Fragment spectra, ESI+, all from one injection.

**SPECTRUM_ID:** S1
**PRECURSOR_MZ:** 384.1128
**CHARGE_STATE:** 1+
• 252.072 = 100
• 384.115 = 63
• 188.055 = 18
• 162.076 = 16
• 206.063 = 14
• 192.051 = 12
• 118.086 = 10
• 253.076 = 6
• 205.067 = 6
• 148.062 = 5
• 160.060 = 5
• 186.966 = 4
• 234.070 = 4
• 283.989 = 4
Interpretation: Formula C14H17N5O8, ion [M+H]+. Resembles S-N6-succinyladenosine (O=C(O)CC(Nc1ncnc2c1ncn2C1OC(CO)C(O)C1O)C(=O)O) but not peak for peak; possibly an isomer. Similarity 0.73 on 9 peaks. tR 27 s.
Fragment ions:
384.115 = precursor
252.072 = C9H10N5O4+
192.051 = C7H6N5O2+
188.055 = C8H6N5O+

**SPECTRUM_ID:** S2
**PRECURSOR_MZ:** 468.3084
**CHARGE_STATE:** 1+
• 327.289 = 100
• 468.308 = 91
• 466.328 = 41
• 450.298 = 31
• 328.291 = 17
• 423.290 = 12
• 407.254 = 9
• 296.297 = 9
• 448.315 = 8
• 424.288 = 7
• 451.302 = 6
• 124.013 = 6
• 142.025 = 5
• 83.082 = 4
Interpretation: Lipid: LPE 17:0 (C22H46NO7P, [M+H]+). The spectrum gives chain length, not branching or attachment site. tR 524 s.
Fragment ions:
468.308 = precursor
450.298 = C22H45NO6P+ (H2O lost)
407.254 = C20H40O6P+ (C2H7NO lost)
327.289 = C20H39O3+
142.025 = C2H9NO4P+

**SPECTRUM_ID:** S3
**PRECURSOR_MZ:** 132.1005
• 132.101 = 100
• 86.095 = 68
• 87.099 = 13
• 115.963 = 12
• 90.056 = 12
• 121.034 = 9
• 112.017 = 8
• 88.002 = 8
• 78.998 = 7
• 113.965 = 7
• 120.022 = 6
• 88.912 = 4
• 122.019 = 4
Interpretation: No confident match or formula. tR 523 s.

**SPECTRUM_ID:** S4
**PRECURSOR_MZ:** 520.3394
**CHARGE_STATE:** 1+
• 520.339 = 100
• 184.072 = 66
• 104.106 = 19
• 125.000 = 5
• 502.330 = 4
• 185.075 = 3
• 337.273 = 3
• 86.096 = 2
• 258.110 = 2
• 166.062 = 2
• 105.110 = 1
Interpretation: Fragments are those of a lysophosphatidylcholine. Mass fits LPC 18:2, C26H50NO7P, as [M+H]+. tR 492 s.
Fragment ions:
520.339 = precursor
337.273 = C21H37O3+
184.072 = C5H15NO4P+
125.000 = C2H6O4P+
104.106 = C5H14NO+

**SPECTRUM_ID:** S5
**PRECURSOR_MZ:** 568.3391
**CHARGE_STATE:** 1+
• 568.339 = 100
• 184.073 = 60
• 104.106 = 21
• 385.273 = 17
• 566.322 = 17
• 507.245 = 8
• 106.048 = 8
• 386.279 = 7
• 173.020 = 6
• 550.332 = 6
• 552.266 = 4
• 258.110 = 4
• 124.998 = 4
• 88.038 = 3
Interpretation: Lipid: LPC 22:6 (C30H50NO7P, [M+H]+). Double-bond position and branching are not determined. tR 493 s.
Fragment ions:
568.339 = precursor
385.273 = C25H37O3+
258.110 = C15H16NO3+
184.073 = C5H15NO4P+
173.020 = C3H10O6P+
104.106 = C5H14NO+
88.038 = C3H6NO2+

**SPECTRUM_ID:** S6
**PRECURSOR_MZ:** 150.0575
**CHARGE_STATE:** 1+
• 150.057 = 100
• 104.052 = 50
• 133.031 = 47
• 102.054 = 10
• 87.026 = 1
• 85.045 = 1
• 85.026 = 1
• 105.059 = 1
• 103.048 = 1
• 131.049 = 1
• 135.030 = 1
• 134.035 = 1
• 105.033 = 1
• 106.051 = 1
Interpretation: Methionine, CSCCC(N)C(=O)O; C5H11NO2S, [M+H]+. No standard was run. Likely class: Carboxylic acids and derivatives. Estimated probability 0.91. tR 20 s.
Ranked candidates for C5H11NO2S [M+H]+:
91% Methionine, CSCCC(N)C(=O)O
9% other
Fragment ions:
150.057 = precursor
133.031 = C5H9O2S+ (NH3 lost)
104.052 = C4H10NS+ (CH2O2 lost)
102.054 = C4H8NO2+ (CH4S lost)

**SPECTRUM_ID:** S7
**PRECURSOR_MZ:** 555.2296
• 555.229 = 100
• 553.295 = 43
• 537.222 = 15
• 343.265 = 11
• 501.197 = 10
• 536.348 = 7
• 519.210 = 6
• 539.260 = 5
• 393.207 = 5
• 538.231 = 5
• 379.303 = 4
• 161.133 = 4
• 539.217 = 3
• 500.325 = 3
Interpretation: Unassigned. tR 380 s.

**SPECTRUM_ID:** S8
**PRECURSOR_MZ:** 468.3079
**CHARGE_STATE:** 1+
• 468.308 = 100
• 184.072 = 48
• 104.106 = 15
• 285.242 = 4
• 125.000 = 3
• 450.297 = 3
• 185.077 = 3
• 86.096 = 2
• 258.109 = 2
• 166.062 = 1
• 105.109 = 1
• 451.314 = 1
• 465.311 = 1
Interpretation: LPC 14:0, C22H46NO7P, [M+H]+; lysophosphatidylcholine by its class-specific fragments. Branching and the place of the chain on the backbone are not determined. tR 460 s.
Fragment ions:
468.308 = precursor
450.297 = C22H45NO6P+ (H2O lost)
285.242 = C17H33O3+
184.072 = C5H15NO4P+
125.000 = C2H6O4P+
104.106 = C5H14NO+
86.096 = C5H12N+

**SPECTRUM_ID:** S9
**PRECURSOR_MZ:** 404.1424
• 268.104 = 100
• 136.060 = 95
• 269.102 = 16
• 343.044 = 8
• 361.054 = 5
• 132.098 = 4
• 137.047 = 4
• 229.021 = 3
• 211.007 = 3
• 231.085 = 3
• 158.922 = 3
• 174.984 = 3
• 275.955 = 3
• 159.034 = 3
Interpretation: Unassigned. tR 33 s.

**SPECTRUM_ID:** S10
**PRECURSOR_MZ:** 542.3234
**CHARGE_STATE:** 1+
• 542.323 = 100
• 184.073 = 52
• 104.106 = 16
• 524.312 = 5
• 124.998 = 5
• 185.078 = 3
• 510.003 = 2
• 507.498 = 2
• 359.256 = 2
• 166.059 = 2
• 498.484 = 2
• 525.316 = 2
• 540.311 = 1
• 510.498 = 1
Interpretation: Lipid: LPC 20:5 (C28H48NO7P, [M+H]+). tR 469 s.
Fragment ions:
542.323 = precursor
524.312 = C28H47NO6P+ (H2O lost)
184.073 = C5H15NO4P+
124.998 = C2H6O4P+
104.106 = C5H14NO+

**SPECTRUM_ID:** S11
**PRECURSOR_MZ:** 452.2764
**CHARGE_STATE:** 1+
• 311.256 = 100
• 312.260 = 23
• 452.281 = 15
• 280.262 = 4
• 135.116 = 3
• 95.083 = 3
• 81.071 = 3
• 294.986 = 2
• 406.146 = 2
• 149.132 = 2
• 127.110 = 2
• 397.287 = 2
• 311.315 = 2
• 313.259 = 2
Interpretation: [M+H]+ of LPE 16:1, C21H42NO7P (rule-based lipid annotation). Double-bond position and branching are not determined. tR 464 s.
Fragment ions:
311.256 = C19H35O3+
280.262 = C18H34NO+

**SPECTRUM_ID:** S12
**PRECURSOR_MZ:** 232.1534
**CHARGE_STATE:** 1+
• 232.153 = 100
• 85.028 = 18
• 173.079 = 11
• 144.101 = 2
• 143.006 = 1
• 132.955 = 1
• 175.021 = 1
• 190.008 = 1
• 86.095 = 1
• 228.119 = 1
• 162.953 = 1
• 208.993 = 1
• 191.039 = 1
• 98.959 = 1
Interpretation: [M+H]+ of CAR 4:0, C11H21NO4 (rule-based lipid annotation). tR 140 s.
Fragment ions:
232.153 = precursor
173.079 = C8H13O4+ (C3H9N lost)
144.101 = C7H14NO2+ (C4H8O2 lost)
86.095 = C5H12N+
85.028 = C4H5O2+

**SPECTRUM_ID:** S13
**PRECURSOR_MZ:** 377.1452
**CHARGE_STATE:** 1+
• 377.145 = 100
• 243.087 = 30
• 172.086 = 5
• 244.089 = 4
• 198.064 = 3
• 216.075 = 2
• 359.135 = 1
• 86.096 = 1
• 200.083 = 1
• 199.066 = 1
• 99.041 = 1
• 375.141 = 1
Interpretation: Putatively Riboflavin (C17H20N4O6, [M+H]+): n1c2n(CC(O)C(O)C(O)CO)c3cc(C)c(C)cc3nc-2c(=O)[nH]c1=O. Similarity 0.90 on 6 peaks. tR 236 s.
Fragment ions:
359.135 = C17H19N4O5+ (H2O lost)
243.087 = C12H11N4O2+
198.064 = C11H8N3O+
172.086 = C10H10N3+

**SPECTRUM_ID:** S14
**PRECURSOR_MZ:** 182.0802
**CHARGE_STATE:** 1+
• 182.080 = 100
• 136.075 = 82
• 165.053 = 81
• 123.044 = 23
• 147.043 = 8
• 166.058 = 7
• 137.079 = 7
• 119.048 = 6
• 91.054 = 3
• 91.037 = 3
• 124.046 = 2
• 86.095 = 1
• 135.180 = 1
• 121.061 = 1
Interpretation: Neutral formula C9H11NO3 ([M+H]+); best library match Tyrosine, SMILES Oc1ccc(CC(N)C(=O)O)cc1. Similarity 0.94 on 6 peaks. tR 23 s.
Fragment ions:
182.080 = precursor
165.053 = C9H9O3+ (NH3 lost)
147.043 = C9H7O2+ (H2O + NH3 lost)
136.075 = C8H10NO+ (CH2O2 lost)
123.044 = C7H7O2+ (C2H5NO lost)
119.048 = C8H7O+ (CH5NO2 lost)
91.054 = C7H7+ (C2H5NO3 lost)

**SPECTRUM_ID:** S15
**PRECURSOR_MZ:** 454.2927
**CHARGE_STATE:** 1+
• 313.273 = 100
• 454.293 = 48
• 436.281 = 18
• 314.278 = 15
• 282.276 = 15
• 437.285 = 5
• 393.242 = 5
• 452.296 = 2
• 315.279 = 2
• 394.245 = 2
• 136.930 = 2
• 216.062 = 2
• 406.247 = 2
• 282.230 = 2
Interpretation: Fragments are those of a lysophosphatidylethanolamine. Mass fits LPE 16:0, C21H44NO7P, as [M+H]+. The spectrum gives chain length, not branching or attachment site. tR 500 s.
Fragment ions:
454.293 = precursor
436.281 = C21H43NO6P+ (H2O lost)
313.273 = C19H37O3+

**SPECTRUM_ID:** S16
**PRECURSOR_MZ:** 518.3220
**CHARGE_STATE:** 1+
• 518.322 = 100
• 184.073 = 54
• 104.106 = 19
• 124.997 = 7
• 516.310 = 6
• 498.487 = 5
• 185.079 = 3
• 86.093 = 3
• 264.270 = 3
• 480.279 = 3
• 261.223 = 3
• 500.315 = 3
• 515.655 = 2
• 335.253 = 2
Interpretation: [M+H]+ of LPC 18:3, C26H48NO7P (rule-based lipid annotation). tR 469 s.
Fragment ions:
518.322 = precursor
184.073 = C5H15NO4P+
104.106 = C5H14NO+

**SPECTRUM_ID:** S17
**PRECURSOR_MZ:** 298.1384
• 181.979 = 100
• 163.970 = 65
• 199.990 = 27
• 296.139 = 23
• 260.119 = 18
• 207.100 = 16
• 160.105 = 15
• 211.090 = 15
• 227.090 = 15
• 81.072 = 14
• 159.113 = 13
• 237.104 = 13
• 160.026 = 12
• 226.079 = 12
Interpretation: Unassigned. tR 318 s.

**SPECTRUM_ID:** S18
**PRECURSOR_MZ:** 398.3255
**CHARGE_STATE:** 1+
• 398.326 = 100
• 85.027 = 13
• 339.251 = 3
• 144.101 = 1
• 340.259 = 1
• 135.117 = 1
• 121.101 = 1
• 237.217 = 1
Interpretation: acylcarnitine; CAR 16:1; C23H43NO4; [M+H]+. The chain is known only by its carbons and double bonds. tR 493 s.
Fragment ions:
398.326 = precursor
339.251 = C20H35O4+ (C3H9N lost)
144.101 = C7H14NO2+
135.117 = C10H15+
121.101 = C9H13+
85.027 = C4H5O2+

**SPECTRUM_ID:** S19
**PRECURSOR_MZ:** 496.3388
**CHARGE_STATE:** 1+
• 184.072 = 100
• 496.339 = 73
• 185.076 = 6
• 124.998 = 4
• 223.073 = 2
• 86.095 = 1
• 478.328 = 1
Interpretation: Composition C24H51NO7P+; not identified further. Estimated probability 0.99. tR 498 s.
Fragment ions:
496.339 = precursor
184.072 = C5H15NO4P+
124.998 = C2H6O4P+

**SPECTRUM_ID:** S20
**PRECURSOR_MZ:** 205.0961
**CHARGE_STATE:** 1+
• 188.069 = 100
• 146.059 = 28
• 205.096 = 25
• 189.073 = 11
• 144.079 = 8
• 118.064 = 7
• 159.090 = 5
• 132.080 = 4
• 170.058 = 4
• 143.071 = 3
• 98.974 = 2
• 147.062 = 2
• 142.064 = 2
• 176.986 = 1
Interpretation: Neutral formula C11H12N2O2 ([M+H]+); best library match Tryptophan, SMILES NC(Cc1c[nH]c2ccccc12)C(=O)O. Could also be O=C(O)CNCc1c[nH]c2ccccc12. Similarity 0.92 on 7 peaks. tR 163 s.
Fragment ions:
205.096 = precursor
188.069 = C11H10NO2+ (NH3 lost)
146.059 = C9H8NO+ (C2H5NO lost)
144.079 = C10H10N+ (CH3NO2 lost)
142.064 = C10H8N+ (CH5NO2 lost)
132.080 = C9H10N+ (C2H3NO2 lost)
118.064 = C8H8N+ (C3H5NO2 lost)

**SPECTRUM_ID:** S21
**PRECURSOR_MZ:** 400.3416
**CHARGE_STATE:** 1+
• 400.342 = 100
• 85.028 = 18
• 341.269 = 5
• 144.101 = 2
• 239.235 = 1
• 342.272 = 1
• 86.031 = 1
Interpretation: Fragments are those of a acylcarnitine. Mass fits CAR 16:0, C23H45NO4, as [M+H]+. Branching and the place of the chain on the backbone are not determined. tR 524 s.
Fragment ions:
400.342 = precursor
341.269 = C20H37O4+ (C3H9N lost)
239.235 = C16H31O+
144.101 = C7H14NO2+
85.028 = C4H5O2+

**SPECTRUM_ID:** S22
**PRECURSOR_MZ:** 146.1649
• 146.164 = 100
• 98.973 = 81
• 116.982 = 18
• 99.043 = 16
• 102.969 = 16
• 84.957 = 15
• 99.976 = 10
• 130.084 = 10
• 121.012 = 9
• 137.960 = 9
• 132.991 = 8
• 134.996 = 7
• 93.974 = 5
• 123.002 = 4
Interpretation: Unknown. tR 118 s.

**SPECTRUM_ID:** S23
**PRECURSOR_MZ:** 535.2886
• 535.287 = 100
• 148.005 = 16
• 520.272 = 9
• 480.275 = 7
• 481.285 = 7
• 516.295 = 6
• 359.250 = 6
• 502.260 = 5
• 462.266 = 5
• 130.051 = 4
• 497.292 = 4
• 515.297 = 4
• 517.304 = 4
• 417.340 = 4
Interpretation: No annotation. tR 367 s.

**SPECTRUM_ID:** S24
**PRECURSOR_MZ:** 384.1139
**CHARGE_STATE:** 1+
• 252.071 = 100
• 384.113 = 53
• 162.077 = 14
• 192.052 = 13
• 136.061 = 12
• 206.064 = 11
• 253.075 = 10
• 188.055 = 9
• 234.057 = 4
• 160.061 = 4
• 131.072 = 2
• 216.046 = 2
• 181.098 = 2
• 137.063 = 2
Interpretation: S-N6-succinyladenosine, C14H17N5O8, [M+H]+, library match (level 2). SMILES O=C(O)CC(Nc1ncnc2c1ncn2C1OC(CO)C(O)C1O)C(=O)O. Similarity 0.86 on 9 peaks. tR 182 s.
Fragment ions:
384.113 = precursor
252.071 = C9H10N5O4+
216.046 = C3H10N3O8+
206.064 = C7H12NO6+
192.052 = C9H8N2O3+•
162.077 = C7H8N5+

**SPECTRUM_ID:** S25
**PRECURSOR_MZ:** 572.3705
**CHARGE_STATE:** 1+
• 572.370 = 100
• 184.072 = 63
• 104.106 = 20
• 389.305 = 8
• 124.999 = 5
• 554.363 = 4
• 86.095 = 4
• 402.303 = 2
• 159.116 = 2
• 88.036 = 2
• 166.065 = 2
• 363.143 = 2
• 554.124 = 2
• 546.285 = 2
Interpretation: lysophosphatidylcholine; LPC 22:4; C30H54NO7P; [M+H]+. tR 526 s.
Fragment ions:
572.370 = precursor
184.072 = C5H15NO4P+
124.999 = C2H6O4P+
104.106 = C5H14NO+
86.095 = C5H12N+

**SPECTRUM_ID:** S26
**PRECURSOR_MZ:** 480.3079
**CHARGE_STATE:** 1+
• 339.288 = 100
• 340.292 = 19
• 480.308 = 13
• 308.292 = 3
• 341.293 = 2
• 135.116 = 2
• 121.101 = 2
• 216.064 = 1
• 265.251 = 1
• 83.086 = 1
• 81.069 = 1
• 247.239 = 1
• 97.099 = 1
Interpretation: lysophosphatidylethanolamine; LPE 18:1; C23H46NO7P; [M+H]+. Double-bond position and branching are not determined. tR 507 s.
Fragment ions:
480.308 = precursor
339.288 = C21H39O3+

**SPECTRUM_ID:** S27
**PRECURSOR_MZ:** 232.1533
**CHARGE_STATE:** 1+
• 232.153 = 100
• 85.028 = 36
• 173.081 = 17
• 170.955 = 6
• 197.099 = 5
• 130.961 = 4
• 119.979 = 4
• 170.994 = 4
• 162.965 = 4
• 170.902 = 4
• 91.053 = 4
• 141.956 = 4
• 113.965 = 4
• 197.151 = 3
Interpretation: Composition C11H22NO4+; not identified further. Estimated probability 0.90. tR 44 s.
Fragment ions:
232.153 = precursor
173.081 = C8H13O4+ (C3H9N lost)
85.028 = C4H5O2+

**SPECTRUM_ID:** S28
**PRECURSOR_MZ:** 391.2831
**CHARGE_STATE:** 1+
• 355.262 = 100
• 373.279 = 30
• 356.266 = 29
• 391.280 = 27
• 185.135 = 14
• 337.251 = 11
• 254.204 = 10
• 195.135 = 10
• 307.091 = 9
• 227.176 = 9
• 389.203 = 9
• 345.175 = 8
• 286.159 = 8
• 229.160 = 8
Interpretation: Composition C24H39O4+; not identified further. Estimated probability 0.99. tR 408 s.
Fragment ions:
391.280 = precursor
355.262 = C24H35O2+ (2 H2O lost)
337.251 = C24H33O+ (3 H2O lost)

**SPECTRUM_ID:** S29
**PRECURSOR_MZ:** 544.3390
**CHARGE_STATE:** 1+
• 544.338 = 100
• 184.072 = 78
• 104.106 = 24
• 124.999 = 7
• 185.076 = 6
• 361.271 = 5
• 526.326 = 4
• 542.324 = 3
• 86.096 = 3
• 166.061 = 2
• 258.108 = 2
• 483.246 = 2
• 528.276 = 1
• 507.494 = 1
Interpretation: lysophosphatidylcholine; LPC 20:4; C28H50NO7P; [M+H]+. The chain is known only by its carbons and double bonds. tR 493 s.
Fragment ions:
544.338 = precursor
526.326 = C28H49NO6P+ (H2O lost)
361.271 = C23H37O3+
184.072 = C5H15NO4P+
124.999 = C2H6O4P+
104.106 = C5H14NO+
86.096 = C5H12N+

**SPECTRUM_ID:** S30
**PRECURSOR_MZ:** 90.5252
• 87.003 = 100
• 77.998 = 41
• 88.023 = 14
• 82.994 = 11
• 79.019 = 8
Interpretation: No annotation. tR 196 s.

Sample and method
Organism: Mus musculus
MS platform: Bruker impact HD (Q-TOF)
Study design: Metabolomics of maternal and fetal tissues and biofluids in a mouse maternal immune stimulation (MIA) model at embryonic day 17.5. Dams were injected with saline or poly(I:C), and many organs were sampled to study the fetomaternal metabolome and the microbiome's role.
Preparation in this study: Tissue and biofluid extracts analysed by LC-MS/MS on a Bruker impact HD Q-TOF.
Time: embryonic day 17.5
Project: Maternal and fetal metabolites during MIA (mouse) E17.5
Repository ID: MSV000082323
